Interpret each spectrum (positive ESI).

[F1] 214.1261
(102.0008 100) (C3H4NOS+ loss of C8H16)
(131.9295 3)
(139.1117 11) (C9H15O+ loss of C2H5NS)
(149.9404 11)
(214.1259 56) (C11H20NOS+ (precursor))
ID: C11H19NOS, seen as [M+H]+; assigned to Octhilinone, CCCCCCCCn1sccc1=O. Elutes at 10.7 min.
Ranked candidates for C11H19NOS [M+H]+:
  Octhilinone, CCCCCCCCn1sccc1=O (93%)
  2-octoxy-1,3-thiazole, CCCCCCCCOc1nccs1 (3%)
  none of these (4%)

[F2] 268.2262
(81.0700 59) (C6H9+ loss of C10H21NO2)
(83.0857 40) (C6H11+ loss of C10H19NO2)
(93.0701 38) (C7H9+ loss of C9H21NO2)
(95.0855 80) (C7H11+ loss of C9H19NO2)
(97.1013 41) (C7H13+ loss of C9H17NO2)
(100.0759 25) (C5H10NO+ loss of C11H20O)
(107.0855 59) (C8H11+ loss of C8H19NO2)
(109.1012 73) (C8H13+ loss of C8H17NO2)
(121.1012 72) (C9H13+ loss of C7H17NO2)
(123.1166 34) (C9H15+ loss of C7H15NO2)
(125.0961 85) (C8H13O+ loss of C8H17NO)
(135.0805 25) (C9H11O+ loss of C7H19NO)
(135.1167 70) (C10H15+ loss of C6H15NO2)
(149.1324 24) (C11H17+ loss of C5H13NO2)
(169.0521 25)
(191.1794 25) (C14H23+ loss of C2H7NO2)
(205.1953 46) (C15H25+ loss of CH5NO2)
(209.1904 36) (C14H25O+ loss of C2H5NO)
(233.1908 30) (C16H25O+ loss of H2O + NH3)
(250.1886 74)
(251.2004 100) (C16H27O2+ loss of NH3)
(268.2269 87) (C16H30NO2+ (precursor))
ID: Ion formula C16H30NO2+; adduct and structure open. Elutes at 10.8 min.

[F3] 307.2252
(81.0701 23) (C6H9+)
(93.0699 15) (C7H9+)
(95.0855 55) (C7H11+)
(107.0856 19) (C8H11+)
(109.1011 37) (C8H13+ loss of C11H18O3)
(113.0960 27) (C7H13O+ loss of C12H18O2)
(119.0856 15) (C9H11+ loss of C10H20O3)
(121.1012 18) (C9H13+ loss of C10H18O3)
(133.1011 29) (C10H13+ loss of C9H18O3)
(135.1167 16) (C10H15+ loss of C9H16O3)
(145.1012 18) (C11H13+ loss of C8H18O3)
(147.1168 23) (C11H15+ loss of C8H16O3)
(165.1274 77) (C11H17O+ loss of C8H14O2)
(173.1326 16) (C13H17+ loss of C6H14O3)
(193.1223 100) (C12H17O2+ loss of C7H14O)
(197.1324 20)
(229.1950 42) (C17H25+ loss of C2H6O3)
(247.2057 17) (C17H27O+ loss of C2H4O2)
(253.1947 22) (C19H25+ loss of 3 H2O)
(271.2053 66) (C19H27O+ loss of 2 H2O)
(289.2155 40) (C19H29O2+ loss of H2O)
(307.2251 20) (C19H31O3+ (precursor))
ID: Ion formula C19H31O3+; adduct and structure open. Elutes at 10.8 min.

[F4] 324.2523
(81.0700 24) (C6H9+)
(84.0443 12)
(85.0649 39) (C5H9O+)
(87.0440 30) (C4H7O2+)
(93.0699 17) (C7H9+)
(95.0854 32) (C7H11+)
(107.0852 12) (C8H11+)
(109.1011 31) (C8H13+)
(119.0856 16) (C9H11+)
(121.1014 14) (C9H13+)
(123.1169 12) (C9H15+)
(133.1010 14) (C10H13+ loss of C9H21NO3)
(145.1011 12) (C11H13+ loss of C8H21NO3)
(147.1169 21) (C11H15+ loss of C8H19NO3)
(165.1274 21) (C11H17O+ loss of C8H17NO2)
(193.1222 30) (C12H17O2+ loss of C7H17NO)
(197.1319 13)
(264.2672 12)
(271.2054 55) (C19H27O+ loss of 2 H2O + NH3)
(289.2155 44) (C19H29O2+ loss of H2O + NH3)
(306.2440 17) (C19H32NO2+ loss of H2O)
(324.2511 100) (C19H34NO3+ (precursor))
ID: Ion formula C19H34NO3+; adduct and structure open. Elutes at 10.8 min.

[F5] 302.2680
(81.0700 3) (C6H9+)
(85.1013 22) (C6H13+)
(88.0757 100) (C4H10NO+)
(95.0854 4) (C7H11+)
(97.1011 2)
(99.1166 2) (C7H15+)
(101.0231 2)
(106.0862 67) (C4H12NO2+ loss of C13H24O)
(109.1013 3) (C8H13+ loss of C9H23NO3)
(222.0618 4)
(241.2161 45) (C15H29O2+ loss of C2H7NO)
(249.1849 3)
(284.2578 4) (C17H34NO2+ loss of H2O)
(302.2677 35) (C17H36NO3+ (precursor))
ID: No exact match. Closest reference: Lauryl diethanolamide, CCCCCCCCCCCC(=O)N(CCO)CCO ([M+H]+ 288.2533), shifted by +14.0157 (+CH2). (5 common, 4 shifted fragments) Likely C17H35NO3, observed as [M+H]+. Probably one more CH2 (methylated form or homolog); the site is not known. The link is tentative. Elutes at 10.8 min.

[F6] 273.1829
(81.0701 12) (C6H9+ loss of C12H16O2)
(93.0697 9) (C7H9+ loss of C11H16O2)
(95.0854 18) (C7H11+ loss of C11H14O2)
(105.0698 10) (C8H9+ loss of C10H16O2)
(107.0854 8) (C8H11+ loss of C10H14O2)
(109.1011 11) (C8H13+ loss of C10H12O2)
(119.0855 11) (C9H11+ loss of C9H14O2)
(131.0852 9) (C10H11+ loss of C8H14O2)
(133.1008 9) (C10H13+ loss of C8H12O2)
(137.0961 32) (C9H13O+ loss of C9H12O)
(145.1012 10) (C11H13+ loss of C7H12O2)
(157.1011 12) (C12H13+ loss of C6H12O2)
(163.1115 9) (C11H15O+ loss of C7H10O)
(171.1165 11) (C13H15+ loss of C5H10O2)
(175.1117 10) (C12H15O+ loss of C6H10O)
(195.1174 9) (C15H15+ loss of C3H10O2)
(227.1799 12) (C17H23+ loss of CH2O2)
(237.1642 20) (C18H21+ loss of 2 H2O)
(255.1378 10)
(255.1743 59) (C18H23O+ loss of H2O)
(255.2502 9)
(273.1851 100) (C18H25O2+ (precursor))
ID: The ion is best explained as C18H25O2+. Elutes at 10.8 min.

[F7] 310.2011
(81.0700 4)
(95.0491 3)
(109.1012 4)
(117.0909 14) (C6H13O2+ loss of C11H15NO2)
(121.1011 3)
(127.1117 9) (C8H15O+ loss of C9H13NO3)
(131.0855 67) (C10H11+ loss of C7H17NO4)
(135.1015 4)
(141.0697 4)
(147.1167 3)
(149.0233 100) (C8H5O3+ loss of C9H23NO)
(149.0961 13) (C10H13O+ loss of C7H15NO3)
(179.1429 6) (C12H19O+ loss of C5H9NO3)
(203.1065 69)
(205.0859 4)
(217.1588 3)
(219.0653 9)
(247.2054 27)
(257.1897 6)
(275.2000 18)
(292.2265 5)
(293.2106 10)
ID: C17H28NO4+; most likely C17H24O4 as [M+NH4]+. No structure assigned. Elutes at 10.8 min.

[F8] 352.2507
(81.0700 14) (C6H9+)
(83.0856 6) (C6H11+)
(85.1013 2)
(95.0855 18) (C7H11+)
(97.1011 6) (C7H13+)
(105.9957 9) (C2H4NO2S+)
(109.1012 15) (C8H13+)
(123.1167 5) (C9H15+)
(124.0063 71) (C2H6NO3S+)
(137.1324 2)
(238.2534 2)
(252.2683 13) (C17H34N+ loss of H4O4S)
(334.2407 100) (C17H36NO3S+ loss of H2O)
(352.2525 25) (C17H38NO4S+ (precursor))
ID: C17H38NO4S+; most likely C17H37NO4S as [M+H]+. No structure assigned. Class: Organic sulfonic acids and derivatives. Elutes at 10.9 min.
Ranked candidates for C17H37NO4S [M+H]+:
  Capnine, CC(C)CCCCCCCCCCCC(O)C(N)CS(=O)(=O)O (30%)
  CCCCCCCCCCCCCCC(O)C(N)CS(=O)(=O)O (in silico) (8%)
  none of these (62%)

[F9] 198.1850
(81.0700 32) (C6H9+ loss of C6H15NO)
(83.0856 79) (C6H11+ loss of C6H13NO)
(86.0600 14) (C4H8NO+ loss of C8H16)
(93.0699 13) (C7H9+ loss of C5H15NO)
(95.0855 25) (C7H11+ loss of C5H13NO)
(97.0648 22) (C6H9O+ loss of C6H15N)
(97.1012 54) (C7H13+ loss of C5H11NO)
(100.0756 23) (C5H10NO+ loss of C7H14)
(107.0855 34) (C8H11+ loss of C4H13NO)
(109.1013 11) (C8H13+ loss of C4H11NO)
(111.0804 24) (C7H11O+ loss of C5H13N)
(114.0914 26) (C6H12NO+ loss of C6H12)
(121.1012 26) (C9H13+ loss of C3H11NO)
(123.1167 10) (C9H15+ loss of C3H9NO)
(125.0961 14) (C8H13O+ loss of C4H11N)
(128.1069 12) (C7H14NO+ loss of C5H10)
(135.1166 12) (C10H15+ loss of C2H9NO)
(142.1226 7) (C8H16NO+ loss of C4H8)
(156.1749 8)
(163.1481 100) (C12H19+ loss of H2O + NH3)
(181.1587 54) (C12H21O+ loss of NH3)
(198.1851 87) (C12H24NO+ (precursor))
ID: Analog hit: 3-hydroxylauric acid | CCCCCCCCCC(O)CC(=O)O | [M+H-H2O]+ | delta -0.9840 | +HN -O. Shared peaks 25, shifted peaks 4. That gives C12H24NO+. Reads as O replaced by NH (such as acid to amide). Elutes at 10.9 min.

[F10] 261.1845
(81.0700 5) (C6H9+ loss of C11H16O2)
(93.0699 5) (C7H9+ loss of C10H16O2)
(95.0854 5) (C7H11+ loss of C10H14O2)
(97.0648 34) (C6H9O+ loss of C11H16O)
(107.0856 8) (C8H11+ loss of C9H14O2)
(109.1012 6) (C8H13+ loss of C9H12O2)
(119.0492 4) (C8H7O+ loss of C9H18O)
(121.1012 7) (C9H13+ loss of C8H12O2)
(125.0960 5) (C8H13O+ loss of C9H12O)
(133.1012 3) (C10H13+ loss of C7H12O2)
(135.1167 5) (C10H15+ loss of C7H10O2)
(145.1012 4) (C11H13+ loss of C6H12O2)
(159.1173 5) (C12H15+ loss of C5H10O2)
(173.1324 4) (C13H17+ loss of C4H8O2)
(187.1115 3) (C13H15O+ loss of C4H10O)
(215.1798 4) (C16H23+ loss of CH2O2)
(216.1051 4)
(233.1900 7) (C16H25O+ loss of CO)
(243.1383 5)
(243.1742 12) (C17H23O+ loss of H2O)
(243.2111 3)
(261.1846 100) (C17H25O2+ (precursor))
ID: Ion formula C17H25O2+; adduct and structure open. Elutes at 10.9 min.

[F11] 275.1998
(109.1010 2)
(135.0808 5) (C9H11O+ loss of C9H16O)
(149.0598 5) (C9H9O2+ loss of C9H18)
(163.0754 100) (C10H11O2+ loss of C8H16)
(177.0910 18) (C11H13O2+ loss of C7H14)
(202.0990 3)
(217.1225 7) (C14H17O2+ loss of C4H10)
(219.1381 64) (C14H19O2+ loss of C4H8)
(229.1584 2)
(233.1533 2)
(257.1534 4)
(257.1899 4)
(258.1432 4)
(275.1999 22) (C18H27O2+ (precursor))
ID: Ion formula C18H27O2+; adduct and structure open. Elutes at 10.9 min.

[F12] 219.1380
(81.0700 10) (C6H9+ loss of C8H10O2)
(83.0494 10) (C5H7O+ loss of C9H12O)
(95.0856 9) (C7H11+ loss of C7H8O2)
(105.0698 8) (C8H9+ loss of C6H10O2)
(107.0493 7) (C7H7O+ loss of C7H12O)
(109.1011 7) (C8H13+ loss of C6H6O2)
(119.0854 8) (C9H11+ loss of C5H8O2)
(121.1009 10) (C9H13+ loss of C5H6O2)
(123.1168 10) (C9H15+ loss of C5H4O2)
(135.0804 13) (C9H11O+ loss of C5H8O)
(145.1010 9) (C11H13+ loss of C3H6O2)
(149.0597 12) (C9H9O2+ loss of C5H10)
(159.1171 8) (C12H15+ loss of C2H4O2)
(161.1327 10) (C12H17+ loss of C2H2O2)
(163.0753 100) (C10H11O2+ loss of C4H8)
(173.1322 8) (C13H17+ loss of CH2O2)
(175.1482 11) (C13H19+ loss of CO2)
(177.0910 59) (C11H13O2+ loss of C3H6)
(201.1275 7) (C14H17O+ loss of H2O)
(201.1635 11)
(203.1432 36)
(219.1396 31) (C14H19O2+ (precursor))
ID: Ion formula C14H19O2+; adduct and structure open. Elutes at 10.9 min.
